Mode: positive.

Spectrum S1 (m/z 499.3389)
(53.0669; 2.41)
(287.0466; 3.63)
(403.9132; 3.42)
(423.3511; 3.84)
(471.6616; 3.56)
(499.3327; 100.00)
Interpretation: No confident match or formula. Retention 4.6 min.

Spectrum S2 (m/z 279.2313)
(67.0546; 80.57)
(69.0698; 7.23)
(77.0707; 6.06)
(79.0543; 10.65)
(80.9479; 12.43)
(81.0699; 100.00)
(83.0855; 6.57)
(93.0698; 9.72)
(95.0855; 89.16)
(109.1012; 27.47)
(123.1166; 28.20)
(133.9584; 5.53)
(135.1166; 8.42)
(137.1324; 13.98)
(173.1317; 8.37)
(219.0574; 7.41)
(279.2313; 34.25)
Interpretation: Ion formula C18H31O2+; adduct and structure open. (p = 1.00). Retention 4.9 min.
Peaks:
- 67.0546 C5H7+
- 69.0698 C5H9+
- 79.0543 C6H7+
- 81.0699 C6H9+
- 83.0855 C6H11+
- 93.0698 C7H9+
- 95.0855 C7H11+
- 109.1012 C8H13+
- 123.1166 C9H15+
- 135.1166 C10H15+
- 137.1324 C10H17+
- 279.2313 C18H31O2+ precursor

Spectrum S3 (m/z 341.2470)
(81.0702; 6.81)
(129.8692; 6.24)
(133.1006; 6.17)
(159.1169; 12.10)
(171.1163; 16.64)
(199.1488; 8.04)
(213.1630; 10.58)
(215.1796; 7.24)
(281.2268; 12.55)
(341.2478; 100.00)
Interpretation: Ion formula C23H33O2+; adduct and structure open. Class: Steroids and steroid derivatives. (p = 0.99). Retention 4.6 min.
Possible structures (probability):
- C#CC1(OC(C)=O)CCC2C3CCC4CC=CCC4(C)C3CCC21C as [M+H]+ (0.24)
- CC(=O)OC1CCC2(C)C(CCC3C2CCC2(C)C(OC(C)=O)CCC32)C1 as [M+H-2H2O]+ (0.05)
- CC=C1CCC2C(=C1C)CC1C2CC=C2CC(OC(C)=O)CCC21C as [M+H]+ (0.05)
- C=CC1(O)CCC2C3CC=C4CC(OC(C)=O)CCC4(C)C3CCC21C as [M+H-H2O]+ (0.04)
- CC(=O)OC1CCC2(C)C(CCC3C4CC=C(C(C)=O)C4(C)CCC32)C1 as [M+H-H2O]+ (0.03)
- other (0.59)
Peaks:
- 81.0702 C6H9+
- 133.1006 C10H13+
- 159.1169 C12H15+
- 171.1163 C13H15+
- 199.1488 C15H19+
- 213.1630 C16H21+
- 215.1796 C16H23+
- 281.2268 C21H29+
- 341.2478 C23H33O2+ precursor

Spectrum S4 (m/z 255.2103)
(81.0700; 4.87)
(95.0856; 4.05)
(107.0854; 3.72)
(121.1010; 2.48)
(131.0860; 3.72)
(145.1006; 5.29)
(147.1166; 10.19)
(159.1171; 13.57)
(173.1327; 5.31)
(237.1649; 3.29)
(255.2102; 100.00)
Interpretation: Ion formula C19H27+; adduct and structure open. (p = 1.00). Retention 4.5 min.
Peaks:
- 81.0700 C6H9+
- 95.0856 C7H11+
- 107.0854 C8H11+
- 121.1010 C9H13+
- 131.0860 C10H11+
- 145.1006 C11H13+
- 147.1166 C11H15+
- 159.1171 C12H15+
- 173.1327 C13H17+
- 255.2102 C19H27+ precursor

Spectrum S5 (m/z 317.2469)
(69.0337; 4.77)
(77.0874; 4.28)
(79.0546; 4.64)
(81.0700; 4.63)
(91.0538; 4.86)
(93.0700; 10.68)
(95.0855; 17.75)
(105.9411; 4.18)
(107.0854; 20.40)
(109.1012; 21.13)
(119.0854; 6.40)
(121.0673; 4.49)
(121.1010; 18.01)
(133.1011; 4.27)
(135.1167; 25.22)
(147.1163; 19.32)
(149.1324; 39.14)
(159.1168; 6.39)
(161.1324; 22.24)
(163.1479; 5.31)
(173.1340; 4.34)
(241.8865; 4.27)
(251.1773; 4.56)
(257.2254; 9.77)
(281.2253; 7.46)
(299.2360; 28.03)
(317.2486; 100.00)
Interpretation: Ion formula C21H33O2+; adduct and structure open. Class: Steroids and steroid derivatives. (p = 1.00). Retention 4.9 min.
Possible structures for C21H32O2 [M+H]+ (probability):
- CC(=O)C1=CCC2C3CCC4CC(O)CCC4(C)C3CCC12C (0.23)
- CC(=O)C1CC(=O)C2C3CCC4CCCCC4(C)C3CCC12C (0.03)
- other (0.74)
Peaks:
- 69.0337 C4H5O+
- 79.0546 C6H7+
- 81.0700 C6H9+
- 91.0538 C7H7+
- 93.0700 C7H9+
- 95.0855 C7H11+
- 107.0854 C8H11+
- 109.1012 C8H13+
- 119.0854 C9H11+
- 121.1010 C9H13+
- 133.1011 C10H13+
- 135.1167 C10H15+
- 147.1163 C11H15+
- 149.1324 C11H17+
- 159.1168 C12H15+
- 161.1324 C12H17+
- 163.1479 C12H19+
- 257.2254 C19H29+
- 281.2253 C21H29+
- 299.2360 C21H31O+
- 317.2486 C21H33O2+ precursor

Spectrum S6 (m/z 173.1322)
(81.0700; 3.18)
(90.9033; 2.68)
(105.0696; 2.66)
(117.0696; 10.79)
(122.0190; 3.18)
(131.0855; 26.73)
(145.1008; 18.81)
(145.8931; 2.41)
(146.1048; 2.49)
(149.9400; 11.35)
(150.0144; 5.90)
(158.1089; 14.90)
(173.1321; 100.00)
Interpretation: Ion formula C13H17+; adduct and structure open. (p = 1.00). Retention 4.5 min.
Possible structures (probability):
- 1,4,4-trimethyl-2,3-dihydronaphthalen-1-ol, CC1(C)CCC(C)(O)c2ccccc21 as [M+H-H2O]+ (0.17)
- 1,1,6-Trimethyl-1,2-dihydronaphthalene, Cc1ccc2c(c1)C=CCC2(C)C as [M+H]+ (0.06)
- 2-(5,6,7,8-tetrahydronaphthalen-2-yl)propan-2-ol, CC(C)(O)c1ccc2c(c1)CCCC2 as [M+H-H2O]+ (0.05)
- other (0.72)
Peaks:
- 81.0700 C6H9+
- 105.0696 C8H9+
- 117.0696 C9H9+
- 131.0855 C10H11+
- 145.1008 C11H13+
- 158.1089 C12H14+•
- 173.1321 C13H17+ precursor

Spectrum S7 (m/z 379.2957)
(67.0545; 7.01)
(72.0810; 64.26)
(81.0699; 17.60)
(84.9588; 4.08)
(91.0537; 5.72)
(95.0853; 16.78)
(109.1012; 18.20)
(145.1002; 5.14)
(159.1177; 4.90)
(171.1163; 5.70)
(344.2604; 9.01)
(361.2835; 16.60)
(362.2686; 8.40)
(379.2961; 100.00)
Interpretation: Ion formula C22H39N2O3+; adduct and structure open. (p = 0.99). Retention 4.5 min.
Peaks:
- 67.0545 C5H7+
- 72.0810 C4H10N+
- 81.0699 C6H9+
- 91.0537 C7H7+
- 95.0853 C7H11+
- 109.1012 C8H13+
- 145.1002 C11H13+
- 159.1177 C12H15+
- 171.1163 C13H15+
- 361.2835 C22H37N2O2+
- 362.2686 C22H36NO3+
- 379.2961 C22H39N2O3+ precursor

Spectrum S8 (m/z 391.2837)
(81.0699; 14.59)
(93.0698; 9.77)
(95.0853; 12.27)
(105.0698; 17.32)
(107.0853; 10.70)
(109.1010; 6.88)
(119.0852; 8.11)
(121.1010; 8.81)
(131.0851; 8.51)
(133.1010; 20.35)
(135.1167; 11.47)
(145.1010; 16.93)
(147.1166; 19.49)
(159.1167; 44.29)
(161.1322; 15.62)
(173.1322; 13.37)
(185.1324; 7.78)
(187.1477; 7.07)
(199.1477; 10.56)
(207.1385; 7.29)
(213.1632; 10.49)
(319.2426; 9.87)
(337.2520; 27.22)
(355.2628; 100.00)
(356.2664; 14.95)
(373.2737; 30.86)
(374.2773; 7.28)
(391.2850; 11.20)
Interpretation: Ion C24H39O4+, likely [M+H]+ of C24H38O4; structure open. Class: Steroids and steroid derivatives. (p = 0.81). Retention 4.7 min.
Possible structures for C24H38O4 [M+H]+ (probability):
- CC(CCC(=O)O)C1CCC2C3CC(=O)C4CC(O)CCC4(C)C3CCC12C (0.09)
- 3beta,7beta-Dihydroxychol-5-en-24-oic Acid, CC(CCC(=O)O)C1CCC2C3C(O)C=C4CC(O)CCC4(C)C3CCC12C (0.05)
- other (0.86)
Peaks:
- 81.0699 C6H9+
- 93.0698 C7H9+
- 95.0853 C7H11+
- 105.0698 C8H9+
- 107.0853 C8H11+
- 109.1010 C8H13+
- 119.0852 C9H11+
- 121.1010 C9H13+
- 131.0851 C10H11+
- 133.1010 C10H13+
- 135.1167 C10H15+
- 145.1010 C11H13+
- 147.1166 C11H15+
- 159.1167 C12H15+
- 161.1322 C12H17+
- 173.1322 C13H17+
- 185.1324 C14H17+
- 187.1477 C14H19+
- 199.1477 C15H19+
- 207.1385 C13H19O2+
- 213.1632 C16H21+
- 319.2426 C24H31+
- 337.2520 C24H33O+
- 355.2628 C24H35O2+
- 373.2737 C24H37O3+
- 391.2850 C24H39O4+ precursor

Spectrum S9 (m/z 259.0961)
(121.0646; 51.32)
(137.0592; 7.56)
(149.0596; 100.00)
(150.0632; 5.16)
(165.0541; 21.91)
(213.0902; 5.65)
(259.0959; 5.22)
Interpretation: Ion formula C15H15O4+; adduct and structure open. (p = 1.00). Retention 4.4 min.
Peaks:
- 121.0646 C8H9O+
- 137.0592 C8H9O2+
- 149.0596 C9H9O2+
- 165.0541 C9H9O3+
- 213.0902 C14H13O2+
- 259.0959 C15H15O4+ precursor

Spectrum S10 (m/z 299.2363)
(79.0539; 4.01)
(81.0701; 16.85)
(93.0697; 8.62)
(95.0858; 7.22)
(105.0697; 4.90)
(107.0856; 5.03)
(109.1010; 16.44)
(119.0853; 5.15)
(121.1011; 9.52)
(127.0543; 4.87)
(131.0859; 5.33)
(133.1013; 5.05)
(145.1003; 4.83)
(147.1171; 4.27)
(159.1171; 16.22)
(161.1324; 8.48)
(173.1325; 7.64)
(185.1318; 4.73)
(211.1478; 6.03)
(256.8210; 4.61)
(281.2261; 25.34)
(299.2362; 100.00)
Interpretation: Ion formula C21H31O+; adduct and structure open. (p = 1.00). Retention 4.9 min.
Peaks:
- 79.0539 C6H7+
- 81.0701 C6H9+
- 93.0697 C7H9+
- 95.0858 C7H11+
- 105.0697 C8H9+
- 107.0856 C8H11+
- 109.1010 C8H13+
- 119.0853 C9H11+
- 121.1011 C9H13+
- 127.0543 C10H7+
- 131.0859 C10H11+
- 133.1013 C10H13+
- 145.1003 C11H13+
- 147.1171 C11H15+
- 159.1171 C12H15+
- 161.1324 C12H17+
- 173.1325 C13H17+
- 185.1318 C14H17+
- 211.1478 C16H19+
- 281.2261 C21H29+
- 299.2362 C21H31O+ precursor

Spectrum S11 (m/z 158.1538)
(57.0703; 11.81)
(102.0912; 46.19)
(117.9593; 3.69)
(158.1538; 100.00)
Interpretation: Ion C9H20NO+, likely [M+H]+ of C9H19NO; structure open. (p = 0.97). Retention 4.6 min.
Peaks:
- 57.0703 C4H9+
- 102.0912 C5H12NO+
- 158.1538 C9H20NO+ precursor

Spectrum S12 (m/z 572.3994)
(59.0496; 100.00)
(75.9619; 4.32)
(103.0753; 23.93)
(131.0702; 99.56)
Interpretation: Ion C27H58NO11+, likely [M+NH4]+ of C27H54O11; structure open. (p = 0.99). Retention 4.9 min.
Possible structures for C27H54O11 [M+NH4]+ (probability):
- CC(O)COC(C)COC(C)COC(C)COC(C)COC(C)COC(C)COC(C)COC(C)C(=O)O (in silico) (0.10)
- CC(O)COC(C)COC(C)COC(C)C(=O)OC(C)COC(C)COC(C)COC(C)COC(C)CO (0.08)
- CC(O)COC(C)COC(C)COC(C)COC(C)COC(C)COC(C)COC(C)COCCC(=O)O (0.07)
- other (0.75)
Peaks:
- 59.0496 C3H7O+
- 103.0753 C5H11O2+
- 131.0702 C6H11O3+

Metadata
Sample origin: Rattus
Acquired on: Q Exactive
Preparation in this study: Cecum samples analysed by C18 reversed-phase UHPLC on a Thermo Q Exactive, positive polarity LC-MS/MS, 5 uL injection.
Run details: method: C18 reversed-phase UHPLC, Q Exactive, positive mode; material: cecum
Study: SEED - Rat Cecum
Keywords: SEED, CMI, rat, cecum
